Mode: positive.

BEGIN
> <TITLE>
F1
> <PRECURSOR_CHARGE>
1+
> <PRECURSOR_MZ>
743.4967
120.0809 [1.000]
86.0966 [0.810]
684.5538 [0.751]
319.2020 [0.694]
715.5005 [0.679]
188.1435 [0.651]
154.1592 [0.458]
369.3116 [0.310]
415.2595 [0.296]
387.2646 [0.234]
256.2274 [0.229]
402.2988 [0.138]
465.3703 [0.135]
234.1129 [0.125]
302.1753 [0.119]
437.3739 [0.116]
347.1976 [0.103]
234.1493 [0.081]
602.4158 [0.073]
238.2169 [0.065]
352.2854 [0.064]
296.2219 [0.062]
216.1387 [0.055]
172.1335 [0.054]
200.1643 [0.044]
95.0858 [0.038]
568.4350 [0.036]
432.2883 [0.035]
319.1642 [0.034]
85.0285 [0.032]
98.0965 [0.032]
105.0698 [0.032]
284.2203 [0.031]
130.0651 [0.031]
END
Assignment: Ion C41H67N4O8+, likely [M+H]+ of C41H66N4O8; structure open. Estimated probability 0.95. It comes off at 8.0 min.
Peaks:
- 86.0966 C5H12N+
- 120.0809 C8H10N+
- 154.1592 C10H20N+
- 172.1335 C9H18NO2+
- 188.1435 C13H18N+
- 200.1643 C11H22NO2+
- 216.1387 C14H18NO+
- 234.1129 C13H16NO3+
- 234.1493 C14H20NO2+
- 238.2169 C15H28NO+
- 256.2274 C15H30NO2+
- 296.2219 C17H30NO3+
- 302.1753 C18H24NO3+
- 319.2020 C18H27N2O3+
- 347.1976 C19H27N2O4+
- 352.2854 C21H38NO3+
- 369.3116 C21H41N2O3+
- 387.2646 C23H35N2O3+
- 415.2595 C24H35N2O4+
- 437.3739 C26H49N2O3+
- 465.3703 C27H49N2O4+
- 602.4158 C34H56N3O6+
- 715.5005 C40H67N4O7+ (CO lost)

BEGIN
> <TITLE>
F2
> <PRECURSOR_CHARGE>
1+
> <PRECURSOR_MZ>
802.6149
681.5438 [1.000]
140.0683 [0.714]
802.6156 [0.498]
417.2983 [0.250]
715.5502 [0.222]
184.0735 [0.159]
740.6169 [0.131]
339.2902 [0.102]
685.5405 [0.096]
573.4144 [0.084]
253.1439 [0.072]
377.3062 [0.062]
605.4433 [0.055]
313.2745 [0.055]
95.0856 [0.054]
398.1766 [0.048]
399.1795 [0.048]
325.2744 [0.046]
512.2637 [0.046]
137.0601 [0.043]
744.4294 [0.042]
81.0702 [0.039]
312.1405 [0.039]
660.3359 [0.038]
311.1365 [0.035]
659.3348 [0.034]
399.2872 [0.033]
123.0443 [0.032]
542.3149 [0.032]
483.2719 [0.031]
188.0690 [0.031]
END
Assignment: Unassigned. It comes off at 7.7 min.

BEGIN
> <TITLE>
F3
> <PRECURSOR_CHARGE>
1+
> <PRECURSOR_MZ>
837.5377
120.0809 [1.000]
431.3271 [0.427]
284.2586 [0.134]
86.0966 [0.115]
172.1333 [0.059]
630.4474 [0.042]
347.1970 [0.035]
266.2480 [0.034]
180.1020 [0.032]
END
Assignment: Ion C47H73N4O9+, likely [M+H]+ of C47H72N4O9; structure open. Estimated probability 0.96. It comes off at 7.5 min.
Peaks:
- 86.0966 C5H12N+
- 120.0809 C8H10N+
- 172.1333 C9H18NO2+
- 284.2586 C17H34NO2+
- 431.3271 C26H43N2O3+
- 630.4474 C36H60N3O6+

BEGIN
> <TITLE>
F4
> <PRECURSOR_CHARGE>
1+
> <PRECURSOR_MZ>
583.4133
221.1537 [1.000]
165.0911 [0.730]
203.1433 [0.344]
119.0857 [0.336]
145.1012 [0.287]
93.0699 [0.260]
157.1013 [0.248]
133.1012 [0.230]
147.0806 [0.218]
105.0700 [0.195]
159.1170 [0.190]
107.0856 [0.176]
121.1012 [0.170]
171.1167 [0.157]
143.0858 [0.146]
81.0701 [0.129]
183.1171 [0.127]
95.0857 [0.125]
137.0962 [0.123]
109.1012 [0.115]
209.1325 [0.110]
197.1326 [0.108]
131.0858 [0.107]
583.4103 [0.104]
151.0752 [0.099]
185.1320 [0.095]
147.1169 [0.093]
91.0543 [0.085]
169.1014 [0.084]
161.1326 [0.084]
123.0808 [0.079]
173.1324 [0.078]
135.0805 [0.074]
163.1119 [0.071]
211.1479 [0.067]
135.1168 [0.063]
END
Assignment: Ion C40H55O3+, likely [M+H]+ of C40H54O3; structure open. Estimated probability 0.78. It comes off at 7.2 min.
Peaks:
- 81.0701 C6H9+
- 91.0543 C7H7+
- 93.0699 C7H9+
- 95.0857 C7H11+
- 105.0700 C8H9+
- 107.0856 C8H11+
- 109.1012 C8H13+
- 119.0857 C9H11+
- 121.1012 C9H13+
- 123.0808 C8H11O+
- 131.0858 C10H11+
- 133.1012 C10H13+
- 135.0805 C9H11O+
- 135.1168 C10H15+
- 137.0962 C9H13O+
- 143.0858 C11H11+
- 145.1012 C11H13+
- 147.0806 C10H11O+
- 147.1169 C11H15+
- 151.0752 C9H11O2+
- 157.1013 C12H13+
- 159.1170 C12H15+
- 161.1326 C12H17+
- 163.1119 C11H15O+
- 165.0911 C10H13O2+
- 169.1014 C13H13+
- 171.1167 C13H15+
- 173.1324 C13H17+
- 183.1171 C14H15+
- 185.1320 C14H17+
- 197.1326 C15H17+
- 203.1433 C14H19O+
- 209.1325 C16H17+
- 211.1479 C16H19+
- 221.1537 C14H21O2+
- 583.4103 C40H55O3+ (precursor)

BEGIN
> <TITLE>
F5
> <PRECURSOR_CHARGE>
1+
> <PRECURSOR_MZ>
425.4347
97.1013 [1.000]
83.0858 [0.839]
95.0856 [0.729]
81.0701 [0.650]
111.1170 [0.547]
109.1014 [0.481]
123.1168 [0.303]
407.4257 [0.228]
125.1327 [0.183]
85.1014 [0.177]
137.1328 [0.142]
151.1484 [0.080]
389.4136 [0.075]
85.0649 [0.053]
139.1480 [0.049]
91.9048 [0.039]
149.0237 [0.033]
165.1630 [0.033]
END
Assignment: Ion C28H57O2+, likely [M+H]+ of C28H56O2; structure open. Estimated probability 0.86. It comes off at 7.2 min.
Peaks:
- 81.0701 C6H9+
- 83.0858 C6H11+
- 85.0649 C5H9O+
- 85.1014 C6H13+
- 95.0856 C7H11+
- 97.1013 C7H13+
- 109.1014 C8H13+
- 111.1170 C8H15+
- 123.1168 C9H15+
- 125.1327 C9H17+
- 137.1328 C10H17+
- 139.1480 C10H19+
- 151.1484 C11H19+
- 389.4136 C28H53+ (2 H2O lost)
- 407.4257 C28H55O+ (H2O lost)
Candidates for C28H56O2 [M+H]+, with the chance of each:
- octacos-11-ene-1,28-diol, OCCCCCCCCCCC=CCCCCCCCCCCCCCCCCO, p=0.05
- 16-hydroxy-26-methylheptacosan-2-one, CC(=O)CCCCCCCCCCCCCC(O)CCCCCCCCCC(C)C, p=0.04
- octacos-10-ene-1,12-diol, CCCCCCCCCCCCCCCCC(O)C=CCCCCCCCCCO, p=0.04
- 5-hydroxyoctacosan-9-one, CCCCCCCCCCCCCCCCCCCC(=O)CCCC(O)CCCC, p=0.03
- none of these, p=0.84

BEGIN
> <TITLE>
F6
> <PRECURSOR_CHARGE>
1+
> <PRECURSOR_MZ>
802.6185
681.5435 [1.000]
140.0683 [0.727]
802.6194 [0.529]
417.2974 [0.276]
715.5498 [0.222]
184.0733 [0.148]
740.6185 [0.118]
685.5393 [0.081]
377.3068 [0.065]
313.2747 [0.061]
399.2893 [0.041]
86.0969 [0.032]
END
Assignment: Unknown. It comes off at 7.2 min.

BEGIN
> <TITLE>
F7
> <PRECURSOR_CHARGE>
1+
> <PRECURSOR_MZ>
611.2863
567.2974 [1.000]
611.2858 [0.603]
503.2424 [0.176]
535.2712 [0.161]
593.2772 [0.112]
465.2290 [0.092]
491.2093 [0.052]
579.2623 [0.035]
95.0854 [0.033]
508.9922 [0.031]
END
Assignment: Ion C35H39N4O6+, likely [M+H]+ of C35H38N4O6; structure open. Estimated probability 0.97. It comes off at 7.3 min.
Peaks:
- 465.2290 C29H29N4O2+
- 491.2093 C30H27N4O3+
- 535.2712 C33H35N4O3+ (C2H4O3 lost)
- 567.2974 C34H39N4O4+ (CO2 lost)
- 593.2772 C35H37N4O5+ (H2O lost)
- 611.2858 C35H39N4O6+ (precursor)
Candidates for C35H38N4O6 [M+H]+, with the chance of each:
- CCC1c2cc3[nH]c4c(c3C)C(=O)C(C(=O)O)c4c3nc(cc4[nH]c(cc(n2)C1C)c(C(C)=O)c4C)C(C)C3CCC(=O)OC, p=0.19
- CCC1c2cc3[nH]c4c(c3C)C(=O)C(C(=O)OC)c4c3nc(cc4[nH]c(cc(n2)C1C)c(C(C)=O)c4C)C(C)C3CCC(=O)O, p=0.04
- none of these, p=0.77

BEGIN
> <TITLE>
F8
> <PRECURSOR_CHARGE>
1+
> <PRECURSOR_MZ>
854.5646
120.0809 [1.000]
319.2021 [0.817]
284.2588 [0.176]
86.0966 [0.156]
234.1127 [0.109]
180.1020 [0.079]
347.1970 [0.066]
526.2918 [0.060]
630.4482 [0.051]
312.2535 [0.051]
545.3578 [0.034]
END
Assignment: Ion C47H76N5O9+, likely [M+NH4]+ of C47H72N4O9; structure open. Estimated probability 0.92. It comes off at 7.8 min.
Peaks:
- 86.0966 C5H12N+
- 120.0809 C8H10N+
- 180.1020 C10H14NO2+
- 234.1127 C13H16NO3+
- 284.2588 C17H34NO2+
- 312.2535 C18H34NO3+
- 319.2021 C18H27N2O3+
- 347.1970 C19H27N2O4+
- 526.2918 C29H40N3O6+
- 630.4482 C36H60N3O6+

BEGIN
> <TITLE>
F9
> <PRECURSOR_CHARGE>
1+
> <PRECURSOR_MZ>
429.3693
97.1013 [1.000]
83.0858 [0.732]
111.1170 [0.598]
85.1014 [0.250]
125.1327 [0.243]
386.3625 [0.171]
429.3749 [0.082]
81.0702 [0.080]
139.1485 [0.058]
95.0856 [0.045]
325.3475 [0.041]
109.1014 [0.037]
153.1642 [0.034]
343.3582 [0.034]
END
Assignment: Ion C24H49N2O4+, likely [M+H]+ of C24H48N2O4; structure open. Estimated probability 0.94. It comes off at 7.9 min.
Peaks:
- 81.0702 C6H9+
- 83.0858 C6H11+
- 85.1014 C6H13+
- 95.0856 C7H11+
- 97.1013 C7H13+
- 111.1170 C8H15+
- 125.1327 C9H17+
- 139.1485 C10H19+
- 325.3475 C22H45O+
- 386.3625 C23H48NO3+ (HNCO lost)
Candidates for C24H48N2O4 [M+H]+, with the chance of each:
- NC(=O)OCCCCCCCCCCCCCCCCCCCCCCOC(N)=O (in silico), p=0.13
- none of these, p=0.87

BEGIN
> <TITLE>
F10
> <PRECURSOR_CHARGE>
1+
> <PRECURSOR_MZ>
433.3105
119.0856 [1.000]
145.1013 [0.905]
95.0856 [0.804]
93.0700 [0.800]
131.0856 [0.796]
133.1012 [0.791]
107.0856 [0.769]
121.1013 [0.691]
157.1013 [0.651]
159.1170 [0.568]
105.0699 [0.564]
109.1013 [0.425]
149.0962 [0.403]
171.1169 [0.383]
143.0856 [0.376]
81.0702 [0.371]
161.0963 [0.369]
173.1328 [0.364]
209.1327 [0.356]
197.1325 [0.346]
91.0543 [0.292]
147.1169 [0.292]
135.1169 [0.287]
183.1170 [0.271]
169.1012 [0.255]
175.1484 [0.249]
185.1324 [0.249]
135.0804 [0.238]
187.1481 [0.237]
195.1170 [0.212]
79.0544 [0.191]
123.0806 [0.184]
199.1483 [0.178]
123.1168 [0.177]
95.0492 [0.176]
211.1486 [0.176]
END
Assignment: Composition C30H41O2+; not identified further. Estimated probability 0.99. It comes off at 7.3 min.
Peaks:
- 79.0544 C6H7+
- 81.0702 C6H9+
- 91.0543 C7H7+
- 93.0700 C7H9+
- 95.0492 C6H7O+
- 95.0856 C7H11+
- 105.0699 C8H9+
- 107.0856 C8H11+
- 109.1013 C8H13+
- 119.0856 C9H11+
- 121.1013 C9H13+
- 123.0806 C8H11O+
- 123.1168 C9H15+
- 131.0856 C10H11+
- 133.1012 C10H13+
- 135.0804 C9H11O+
- 135.1169 C10H15+
- 143.0856 C11H11+
- 145.1013 C11H13+
- 147.1169 C11H15+
- 149.0962 C10H13O+
- 157.1013 C12H13+
- 159.1170 C12H15+
- 161.0963 C11H13O+
- 169.1012 C13H13+
- 171.1169 C13H15+
- 173.1328 C13H17+
- 175.1484 C13H19+
- 183.1170 C14H15+
- 185.1324 C14H17+
- 187.1481 C14H19+
- 195.1170 C15H15+
- 197.1325 C15H17+
- 199.1483 C15H19+
- 209.1327 C16H17+
- 211.1486 C16H19+

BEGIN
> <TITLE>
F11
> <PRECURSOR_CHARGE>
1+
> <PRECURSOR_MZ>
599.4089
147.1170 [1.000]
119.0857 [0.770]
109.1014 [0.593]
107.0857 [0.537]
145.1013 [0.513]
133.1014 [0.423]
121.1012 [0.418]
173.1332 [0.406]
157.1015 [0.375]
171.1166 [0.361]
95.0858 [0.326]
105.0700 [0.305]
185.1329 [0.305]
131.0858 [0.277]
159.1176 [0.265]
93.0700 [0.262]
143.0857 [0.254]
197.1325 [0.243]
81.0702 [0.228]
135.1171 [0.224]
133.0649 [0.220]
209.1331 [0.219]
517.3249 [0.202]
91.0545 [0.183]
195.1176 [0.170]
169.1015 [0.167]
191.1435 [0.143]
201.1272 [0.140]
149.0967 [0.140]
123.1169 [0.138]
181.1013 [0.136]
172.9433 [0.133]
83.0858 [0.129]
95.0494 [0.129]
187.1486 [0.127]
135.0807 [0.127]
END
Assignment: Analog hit: Astaxanthin | CC(C=CC=C(C)C=CC1C(C)C(=O)C(=O)CC1(C)C)=CC=CC=C(C)C=CC=C(C)C=CC1C(C)C(=O)C(=O)CC1(C)C | [M+H]+ | delta +2.0157 | +H2. Formula C40H54O4, [M+H]+. Likely change: two more hydrogens (a reduced form). The link is tentative. It comes off at 7.6 min.
Peaks:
- 81.0702 C6H9+
- 83.0858 C6H11+
- 93.0700 C7H9+
- 95.0494 C6H7O+
- 95.0858 C7H11+
- 105.0700 C8H9+
- 107.0857 C8H11+
- 109.1014 C8H13+
- 119.0857 C9H11+
- 121.1012 C9H13+
- 123.1169 C9H15+
- 131.0858 C10H11+
- 133.0649 C9H9O+
- 133.1014 C10H13+
- 135.0807 C9H11O+
- 135.1171 C10H15+
- 143.0857 C11H11+
- 145.1013 C11H13+
- 147.1170 C11H15+
- 157.1015 C12H13+
- 159.1176 C12H15+
- 169.1015 C13H13+
- 171.1166 C13H15+
- 173.1332 C13H17+
- 181.1013 C14H13+
- 185.1329 C14H17+
- 187.1486 C14H19+
- 191.1435 C13H19O+
- 195.1176 C15H15+
- 197.1325 C15H17+
- 201.1272 C14H17O+
- 209.1331 C16H17+

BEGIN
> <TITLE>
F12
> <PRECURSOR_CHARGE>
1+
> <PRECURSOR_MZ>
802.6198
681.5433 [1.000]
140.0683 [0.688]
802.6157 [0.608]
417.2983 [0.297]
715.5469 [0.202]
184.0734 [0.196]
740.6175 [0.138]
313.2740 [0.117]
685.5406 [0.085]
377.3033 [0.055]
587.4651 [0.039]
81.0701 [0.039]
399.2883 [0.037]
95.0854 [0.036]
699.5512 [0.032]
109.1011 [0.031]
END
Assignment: No confident match or formula. It comes off at 8.0 min.

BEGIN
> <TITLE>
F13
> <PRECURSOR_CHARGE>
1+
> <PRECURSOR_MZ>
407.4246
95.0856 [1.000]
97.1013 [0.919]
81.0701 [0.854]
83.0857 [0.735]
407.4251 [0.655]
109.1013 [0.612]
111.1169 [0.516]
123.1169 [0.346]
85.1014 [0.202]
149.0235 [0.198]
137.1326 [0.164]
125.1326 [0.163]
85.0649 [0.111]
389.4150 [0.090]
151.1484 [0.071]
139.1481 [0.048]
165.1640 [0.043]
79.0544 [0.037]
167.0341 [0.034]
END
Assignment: Composition C28H55O+; not identified further. Estimated probability 0.97. It comes off at 7.2 min.
Peaks:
- 81.0701 C6H9+
- 83.0857 C6H11+
- 85.0649 C5H9O+
- 85.1014 C6H13+
- 95.0856 C7H11+
- 97.1013 C7H13+
- 109.1013 C8H13+
- 111.1169 C8H15+
- 123.1169 C9H15+
- 125.1326 C9H17+
- 137.1326 C10H17+
- 139.1481 C10H19+
- 151.1484 C11H19+
- 165.1640 C12H21+
- 389.4150 C28H53+ (H2O lost)
- 407.4251 C28H55O+ (precursor)

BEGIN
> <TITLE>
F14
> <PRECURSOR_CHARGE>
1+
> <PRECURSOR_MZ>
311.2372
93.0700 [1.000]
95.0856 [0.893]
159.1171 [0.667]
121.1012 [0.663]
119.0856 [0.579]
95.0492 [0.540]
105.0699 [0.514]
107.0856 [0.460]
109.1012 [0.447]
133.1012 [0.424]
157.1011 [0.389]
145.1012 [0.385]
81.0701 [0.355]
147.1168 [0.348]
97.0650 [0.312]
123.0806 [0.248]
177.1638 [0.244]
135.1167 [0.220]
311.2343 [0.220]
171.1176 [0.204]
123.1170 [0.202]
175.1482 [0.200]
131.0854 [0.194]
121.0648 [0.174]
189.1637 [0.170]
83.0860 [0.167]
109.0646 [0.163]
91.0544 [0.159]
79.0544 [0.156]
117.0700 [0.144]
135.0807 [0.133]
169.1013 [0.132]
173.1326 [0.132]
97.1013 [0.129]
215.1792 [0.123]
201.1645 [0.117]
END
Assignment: Composition C22H31O+; not identified further. Estimated probability 0.99. It comes off at 8.0 min.
Peaks:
- 79.0544 C6H7+
- 81.0701 C6H9+
- 83.0860 C6H11+
- 91.0544 C7H7+
- 93.0700 C7H9+
- 95.0492 C6H7O+
- 95.0856 C7H11+
- 97.0650 C6H9O+
- 97.1013 C7H13+
- 105.0699 C8H9+
- 107.0856 C8H11+
- 109.0646 C7H9O+
- 109.1012 C8H13+
- 117.0700 C9H9+
- 119.0856 C9H11+
- 121.0648 C8H9O+
- 121.1012 C9H13+
- 123.0806 C8H11O+
- 123.1170 C9H15+
- 131.0854 C10H11+
- 133.1012 C10H13+
- 135.0807 C9H11O+
- 135.1167 C10H15+
- 145.1012 C11H13+
- 147.1168 C11H15+
- 157.1011 C12H13+
- 159.1171 C12H15+
- 169.1013 C13H13+
- 171.1176 C13H15+
- 173.1326 C13H17+
- 175.1482 C13H19+
- 177.1638 C13H21+
- 189.1637 C14H21+
- 201.1645 C15H21+
- 215.1792 C16H23+ (C6H8O lost)
- 311.2343 C22H31O+ (precursor)

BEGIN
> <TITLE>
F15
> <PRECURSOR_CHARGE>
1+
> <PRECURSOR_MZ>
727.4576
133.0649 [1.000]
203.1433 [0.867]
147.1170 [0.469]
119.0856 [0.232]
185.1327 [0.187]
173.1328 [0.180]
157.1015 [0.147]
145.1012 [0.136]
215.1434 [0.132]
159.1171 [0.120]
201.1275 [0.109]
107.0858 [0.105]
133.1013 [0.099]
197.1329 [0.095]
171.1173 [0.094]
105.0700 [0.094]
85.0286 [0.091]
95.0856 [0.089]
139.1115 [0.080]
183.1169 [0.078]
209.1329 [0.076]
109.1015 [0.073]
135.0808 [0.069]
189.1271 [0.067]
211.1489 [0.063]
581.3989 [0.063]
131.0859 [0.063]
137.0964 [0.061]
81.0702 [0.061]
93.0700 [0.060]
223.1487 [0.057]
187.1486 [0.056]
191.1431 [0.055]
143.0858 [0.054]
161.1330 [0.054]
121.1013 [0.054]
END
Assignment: Ion C46H63O7+, likely [M+H]+ of C46H62O7; structure open. Estimated probability 0.96. It comes off at 7.7 min.
Peaks:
- 81.0702 C6H9+
- 85.0286 C4H5O2+
- 93.0700 C7H9+
- 95.0856 C7H11+
- 105.0700 C8H9+
- 107.0858 C8H11+
- 109.1015 C8H13+
- 119.0856 C9H11+
- 121.1013 C9H13+
- 131.0859 C10H11+
- 133.0649 C9H9O+
- 133.1013 C10H13+
- 135.0808 C9H11O+
- 137.0964 C9H13O+
- 139.1115 C9H15O+
- 143.0858 C11H11+
- 145.1012 C11H13+
- 147.1170 C11H15+
- 157.1015 C12H13+
- 159.1171 C12H15+
- 161.1330 C12H17+
- 171.1173 C13H15+
- 173.1328 C13H17+
- 183.1169 C14H15+
- 185.1327 C14H17+
- 187.1486 C14H19+
- 189.1271 C13H17O+
- 191.1431 C13H19O+
- 197.1329 C15H17+
- 201.1275 C14H17O+
- 203.1433 C14H19O+
- 209.1329 C16H17+
- 211.1489 C16H19+
- 215.1434 C15H19O+
- 223.1487 C17H19+
- 581.3989 C40H53O3+

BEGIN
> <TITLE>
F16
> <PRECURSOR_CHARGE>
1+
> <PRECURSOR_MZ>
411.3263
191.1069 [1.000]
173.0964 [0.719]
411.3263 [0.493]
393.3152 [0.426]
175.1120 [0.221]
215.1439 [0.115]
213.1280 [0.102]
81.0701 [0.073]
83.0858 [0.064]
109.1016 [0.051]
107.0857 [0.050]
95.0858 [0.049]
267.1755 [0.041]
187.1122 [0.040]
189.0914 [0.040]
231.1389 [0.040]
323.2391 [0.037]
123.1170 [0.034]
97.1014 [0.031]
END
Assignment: Composition C28H43O2+; not identified further. Likely class: Steroids and steroid derivatives. Estimated probability 1.00. It comes off at 7.7 min.
Peaks:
- 81.0701 C6H9+
- 83.0858 C6H11+
- 95.0858 C7H11+
- 107.0857 C8H11+
- 109.1016 C8H13+
- 173.0964 C12H13O+
- 175.1120 C12H15O+
- 187.1122 C13H15O+
- 189.0914 C12H13O2+
- 191.1069 C12H15O2+
- 213.1280 C15H17O+
- 215.1439 C15H19O+
- 231.1389 C15H19O2+
- 267.1755 C19H23O+
- 393.3152 C28H41O+ (H2O lost)
- 411.3263 C28H43O2+ (precursor)

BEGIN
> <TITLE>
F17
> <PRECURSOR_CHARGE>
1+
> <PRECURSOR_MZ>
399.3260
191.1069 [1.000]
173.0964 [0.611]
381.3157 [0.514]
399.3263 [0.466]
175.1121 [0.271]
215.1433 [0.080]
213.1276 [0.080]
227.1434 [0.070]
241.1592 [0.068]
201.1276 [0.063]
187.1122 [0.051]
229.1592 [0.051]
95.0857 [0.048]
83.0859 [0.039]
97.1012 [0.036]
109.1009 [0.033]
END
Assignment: Ion C27H43O2+, likely [M+H]+ of C27H42O2; structure open. Likely class: Steroids and steroid derivatives. Estimated probability 0.91. It comes off at 7.6 min.
Peaks:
- 95.0857 C7H11+
- 173.0964 C12H13O+
- 175.1121 C12H15O+
- 187.1122 C13H15O+
- 191.1069 C12H15O2+
- 201.1276 C14H17O+
- 213.1276 C15H17O+
- 215.1433 C15H19O+
- 227.1434 C16H19O+
- 229.1592 C16H21O+
- 241.1592 C17H21O+
- 381.3157 C27H41O+ (H2O lost)
- 399.3263 C27H43O2+ (precursor)
Candidates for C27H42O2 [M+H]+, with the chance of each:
- CC(C)CCCC(C)C1CCC2C3=C(CCC21C)C1(C)CCC(O)CC1=CC3=O, p=0.44
- CC1=C(C=CC2=CCCC3(C)C2CCC3C(C)CCCC(C)C)CC(O)CC1=O, p=0.06
- none of these, p=0.50

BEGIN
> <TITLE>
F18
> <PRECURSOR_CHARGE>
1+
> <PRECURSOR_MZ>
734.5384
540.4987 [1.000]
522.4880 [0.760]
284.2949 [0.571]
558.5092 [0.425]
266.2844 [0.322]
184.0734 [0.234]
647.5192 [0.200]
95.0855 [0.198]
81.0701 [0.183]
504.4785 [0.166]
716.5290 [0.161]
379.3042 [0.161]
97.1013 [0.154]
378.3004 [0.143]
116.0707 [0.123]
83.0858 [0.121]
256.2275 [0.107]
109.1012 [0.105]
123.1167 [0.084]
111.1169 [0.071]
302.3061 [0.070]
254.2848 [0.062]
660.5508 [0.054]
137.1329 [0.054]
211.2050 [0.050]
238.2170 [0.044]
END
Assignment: Ion C39H76NO11+, likely [M+H]+ of C39H75NO11; structure open. Estimated probability 0.95. It comes off at 8.0 min.
Peaks:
- 81.0701 C6H9+
- 83.0858 C6H11+
- 95.0855 C7H11+
- 97.1013 C7H13+
- 109.1012 C8H13+
- 111.1169 C8H15+
- 116.0707 C5H10NO2+
- 123.1167 C9H15+
- 137.1329 C10H17+
- 184.0734 C9H12O4+•
- 211.2050 C14H27O+
- 238.2170 C15H28NO+
- 254.2848 C17H36N+
- 256.2275 C15H30NO2+
- 266.2844 C18H36N+
- 284.2949 C18H38NO+
- 302.3061 C18H40NO2+
- 378.3004 C23H40NO3+
- 379.3042 C20H43O6+
- 504.4785 C33H62NO2+
- 522.4880 C33H64NO3+
- 540.4987 C33H66NO4+
- 558.5092 C33H68NO5+
- 716.5290 C39H74NO10+ (H2O lost)

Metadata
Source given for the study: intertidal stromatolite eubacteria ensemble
MS platform: Q Exactive
Preparation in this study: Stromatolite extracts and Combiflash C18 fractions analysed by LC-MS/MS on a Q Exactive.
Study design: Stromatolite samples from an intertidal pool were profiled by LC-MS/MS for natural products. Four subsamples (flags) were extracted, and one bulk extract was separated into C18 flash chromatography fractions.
Material: stromatolite
Setting: intertidal pool
Flag: 7
Title: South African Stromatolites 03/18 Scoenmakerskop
